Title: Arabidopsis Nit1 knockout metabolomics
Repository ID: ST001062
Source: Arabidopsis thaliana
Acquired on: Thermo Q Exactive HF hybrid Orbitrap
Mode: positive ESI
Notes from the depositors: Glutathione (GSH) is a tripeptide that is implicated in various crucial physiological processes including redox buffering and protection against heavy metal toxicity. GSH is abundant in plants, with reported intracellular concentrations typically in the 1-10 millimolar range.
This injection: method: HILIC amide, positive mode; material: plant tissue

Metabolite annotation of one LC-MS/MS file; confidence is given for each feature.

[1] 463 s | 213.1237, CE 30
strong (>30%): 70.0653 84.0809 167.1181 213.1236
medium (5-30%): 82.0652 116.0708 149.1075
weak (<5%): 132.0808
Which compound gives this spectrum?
The ion is C10H17N2O3+. Class: Carboxylic acids and derivatives. (p = 1.00).
Peak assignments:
- 70.0653: C4H8N+
- 82.0652: C5H8N+
- 84.0809: C5H10N+
- 116.0708: C5H10NO2+ loss of C5H7NO
- 132.0808: C9H10N+ loss of CH7NO3
- 149.1075: C9H13N2+ loss of CH2O2 + H2O
- 167.1181: C9H15N2O+ loss of CH2O2
- 213.1236: precursor

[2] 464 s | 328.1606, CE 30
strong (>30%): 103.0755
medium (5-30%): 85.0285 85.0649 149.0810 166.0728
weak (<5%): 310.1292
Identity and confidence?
Likely formula C12H22O9 ([M+NH4]+, ion C12H26NO9+). (p = 0.97).
Peak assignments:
- 85.0285: C4H5O2+
- 85.0649: C5H9O+
- 103.0755: C5H11O2+
- 149.0810: C6H13O4+

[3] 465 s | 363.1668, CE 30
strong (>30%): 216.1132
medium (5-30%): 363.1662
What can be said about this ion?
Likely formula C17H22N4O5 ([M+H]+, ion C17H23N4O5+). (p = 0.81).
Peak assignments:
- 216.1132: C12H14N3O+
- 363.1662: precursor

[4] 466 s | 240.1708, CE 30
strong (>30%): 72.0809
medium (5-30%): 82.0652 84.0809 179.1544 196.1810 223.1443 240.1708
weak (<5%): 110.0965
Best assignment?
Likely formula C12H21N3O2 ([M+H]+, ion C12H22N3O2+). Class: Pyrroles. (p = 0.99).
Peak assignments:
- 72.0809: C4H10N+
- 82.0652: C5H8N+
- 84.0809: C5H10N+
- 110.0965: C7H12N+
- 179.1544: C11H19N2+ loss of CH3NO2
- 196.1810: C11H22N3+ loss of CO2
- 223.1443: C12H19N2O2+ loss of NH3
- 240.1708: precursor
Chance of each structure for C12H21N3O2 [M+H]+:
- NCCCCNCCCn1cccc1C(=O)O (in silico) (14%)
- something else (86%)

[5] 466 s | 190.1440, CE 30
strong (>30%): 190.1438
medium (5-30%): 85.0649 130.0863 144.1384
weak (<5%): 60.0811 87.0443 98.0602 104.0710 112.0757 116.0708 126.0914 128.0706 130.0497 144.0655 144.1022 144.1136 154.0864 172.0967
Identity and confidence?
The ion is C9H20NO3+. (p = 0.99).
Peak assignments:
- 60.0811: C3H10N+
- 85.0649: C5H9O+
- 87.0443: C4H7O2+
- 98.0602: C5H8NO+ loss of C4H12O2
- 104.0710: C4H10NO2+ loss of C5H10O
- 112.0757: C6H10NO+ loss of C3H10O2
- 116.0708: C5H10NO2+ loss of C4H10O
- 126.0914: C7H12NO+ loss of C2H8O2
- 128.0706: C6H10NO2+ loss of C3H10O
- 130.0863: C6H12NO2+ loss of C3H8O
- 144.1022: C7H14NO2+ loss of C2H6O
- 144.1384: C8H18NO+ loss of CH2O2
- 190.1438: precursor

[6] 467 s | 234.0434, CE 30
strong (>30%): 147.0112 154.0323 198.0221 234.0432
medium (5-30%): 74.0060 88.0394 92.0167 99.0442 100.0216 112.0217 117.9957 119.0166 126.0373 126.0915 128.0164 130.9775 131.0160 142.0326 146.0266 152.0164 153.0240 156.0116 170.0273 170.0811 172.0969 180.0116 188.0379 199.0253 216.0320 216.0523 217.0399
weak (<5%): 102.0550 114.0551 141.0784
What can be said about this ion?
The ion is C8H12NO5S+. (p = 0.99).
Peak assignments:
- 74.0060: C2H4NS+
- 88.0394: C3H6NO2+
- 92.0167: C2H6NOS+
- 99.0442: C5H7O2+
- 100.0216: C4H6NS+
- 102.0550: C4H8NO2+
- 112.0217: C5H6NS+
- 114.0551: C5H8NO2+
- 117.9957: C3H4NO2S+
- 119.0166: C4H7O2S+
- 126.0373: C6H8NS+
- 126.0915: C7H12NO+
- 128.0164: C5H6NOS+
- 131.0160: C5H7O2S+
- 142.0326: C6H8NOS+ loss of C2H4O4
- 146.0266: C5H8NO2S+ loss of C3H4O3
- 147.0112: C5H7O3S+ loss of C3H5NO2
- 152.0164: C7H6NOS+ loss of CH6O4
- 154.0323: C7H8NOS+ loss of CH4O4
- 156.0116: C6H6NO2S+ loss of C2H6O3
- 170.0273: C7H8NO2S+ loss of CH2O2 + H2O
- 170.0811: C8H12NO3+ loss of O2S
- 180.0116: C8H6NO2S+ loss of 3 H2O
- 188.0379: C7H10NO3S+ loss of CH2O2
- 198.0221: C8H8NO3S+ loss of 2 H2O
- 216.0320: C8H10NO4S+ loss of H2O
- 234.0432: precursor

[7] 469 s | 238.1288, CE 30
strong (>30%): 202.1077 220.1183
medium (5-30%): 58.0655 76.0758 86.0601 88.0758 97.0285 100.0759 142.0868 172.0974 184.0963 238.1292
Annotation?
Likely formula C9H19NO6 ([M+H]+, ion C9H20NO6+). (p = 1.00).
Peak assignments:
- 58.0655: C3H8N+
- 76.0758: C3H10NO+
- 86.0601: C4H8NO+
- 88.0758: C4H10NO+
- 97.0285: C5H5O2+
- 100.0759: C5H10NO+
- 142.0868: C7H12NO2+ loss of C2H8O4
- 172.0974: C8H14NO3+ loss of CH6O3
- 184.0963: C9H14NO3+ loss of 3 H2O
- 202.1077: C9H16NO4+ loss of 2 H2O
- 220.1183: C9H18NO5+ loss of H2O
- 238.1292: precursor
Chance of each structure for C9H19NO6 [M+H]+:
- CN(CCO)C1C(O)OC(CO)C(O)C1O (15%)
- CC(O)CNC(C=O)C(O)C(O)C(O)CO (6%)
- 3-(3-aminopropoxy)-6-(hydroxymethyl)oxane-2,4,5-triol, NCCCOC1C(O)OC(CO)C(O)C1O (5%)
- something else (74%)

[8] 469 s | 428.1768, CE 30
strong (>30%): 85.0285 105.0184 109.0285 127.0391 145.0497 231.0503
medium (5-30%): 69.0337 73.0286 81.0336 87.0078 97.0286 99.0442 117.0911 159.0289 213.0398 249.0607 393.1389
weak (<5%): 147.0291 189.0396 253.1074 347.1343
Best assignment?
Likely formula C16H26O12 ([M+NH4]+, ion C16H30NO12+). (p = 0.99).
Peak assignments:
- 69.0337: C4H5O+
- 73.0286: C3H5O2+
- 81.0336: C5H5O+
- 85.0285: C4H5O2+
- 87.0078: C3H3O3+
- 97.0286: C5H5O2+
- 99.0442: C5H7O2+
- 105.0184: C3H5O4+
- 109.0285: C6H5O2+
- 117.0911: C6H13O2+
- 127.0391: C6H7O3+
- 145.0497: C6H9O4+
- 147.0291: C5H7O5+
- 159.0289: C6H7O5+
- 189.0396: C7H9O6+
- 213.0398: C9H9O6+
- 231.0503: C9H11O7+
- 249.0607: C9H13O8+
- 253.1074: C13H17O5+
- 347.1343: C15H23O9+ loss of CH7NO3
- 393.1389: C16H25O11+ loss of H2O + NH3

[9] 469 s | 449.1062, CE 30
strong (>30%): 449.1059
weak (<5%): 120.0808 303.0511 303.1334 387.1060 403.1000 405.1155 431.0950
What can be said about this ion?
C15H17ClF3N8O3+ fits the precursor and fragments; [M+H]+ of C15H16ClF3N8O3. Structure not assigned.
Peak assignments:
- 120.0808: C8H10N+
- 303.1334: C9H16FN8O3+
- 387.1060: C14H15ClF3N8+ loss of CH2O3
- 403.1000: C14H15ClF3N8O+ loss of CH2O2
- 405.1155: C14H17ClF3N8O+ loss of CO2
- 431.0950: C15H15ClF3N8O2+ loss of H2O
- 449.1059: precursor

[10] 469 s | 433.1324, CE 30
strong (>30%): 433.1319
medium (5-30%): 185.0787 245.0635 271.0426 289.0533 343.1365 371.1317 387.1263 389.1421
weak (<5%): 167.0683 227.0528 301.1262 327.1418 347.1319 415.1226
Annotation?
Likely formula C16H26O12 ([M+Na]+, ion C16H26NaO12+). (p = 0.98).
Peak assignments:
- 167.0683: C7H12NaO3+
- 185.0787: C7H14NaO4+
- 227.0528: C8H12NaO6+
- 245.0635: C8H14NaO7+
- 271.0426: C9H12NaO8+
- 289.0533: C9H14NaO9+
- 301.1262: C12H22NaO7+
- 327.1418: C14H24NaO7+
- 343.1365: C14H24NaO8+ loss of C2H2O4
- 347.1319: C13H24NaO9+ loss of C3H2O3
- 371.1317: C15H24NaO9+ loss of CH2O3
- 387.1263: C15H24NaO10+ loss of CH2O2
- 389.1421: C15H26NaO10+ loss of CO2
- 415.1226: C16H24NaO11+ loss of H2O
- 433.1319: precursor

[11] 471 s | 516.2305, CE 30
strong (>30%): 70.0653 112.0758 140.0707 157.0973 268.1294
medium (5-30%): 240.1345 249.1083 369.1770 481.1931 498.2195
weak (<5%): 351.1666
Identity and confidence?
Likely formula C21H33N5O10 ([M+H]+, ion C21H34N5O10+). (p = 1.00).
Peak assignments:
- 70.0653: C4H8N+
- 112.0758: C6H10NO+
- 140.0707: C7H10NO2+
- 157.0973: C7H13N2O2+
- 240.1345: C11H18N3O3+
- 249.1083: C9H17N2O6+
- 268.1294: C12H18N3O4+
- 351.1666: C16H23N4O5+
- 481.1931: C21H29N4O9+ loss of H2O + NH3
- 498.2195: C21H32N5O9+ loss of H2O
Chance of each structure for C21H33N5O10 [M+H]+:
- CC(=O)N1CCCC1C(=O)NC(CCC(N)=O)C(=O)NC(C(=O)NC(CCC(=O)O)C(=O)O)C(C)O (in silico) (19%)
- something else (81%)

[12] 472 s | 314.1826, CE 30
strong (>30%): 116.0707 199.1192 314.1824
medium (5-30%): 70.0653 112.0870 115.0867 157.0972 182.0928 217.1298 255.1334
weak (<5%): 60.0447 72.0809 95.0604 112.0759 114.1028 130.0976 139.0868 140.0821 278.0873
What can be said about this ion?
Likely formula C13H23N5O4 ([M+H]+, ion C13H24N5O4+). (p = 1.00).
Peak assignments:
- 60.0447: C2H6NO+
- 70.0653: C4H8N+
- 72.0809: C4H10N+
- 95.0604: C5H7N2+
- 112.0759: C6H10NO+
- 112.0870: C5H10N3+
- 114.1028: C5H12N3+
- 115.0867: C5H11N2O+
- 116.0707: C5H10NO2+
- 130.0976: C5H12N3O+
- 139.0868: C7H11N2O+
- 140.0821: C6H10N3O+
- 157.0972: C7H13N2O2+
- 182.0928: C8H12N3O2+
- 199.1192: C8H15N4O2+
- 217.1298: C8H17N4O3+ loss of C5H7NO
- 255.1334: C12H19N2O4+ loss of CH5N3
- 314.1824: precursor
Chance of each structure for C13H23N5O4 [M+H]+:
- CC(=O)NC(CCCNC(=N)N)C(=O)N1CCCC1C(=O)O (in silico) (21%)
- something else (79%)
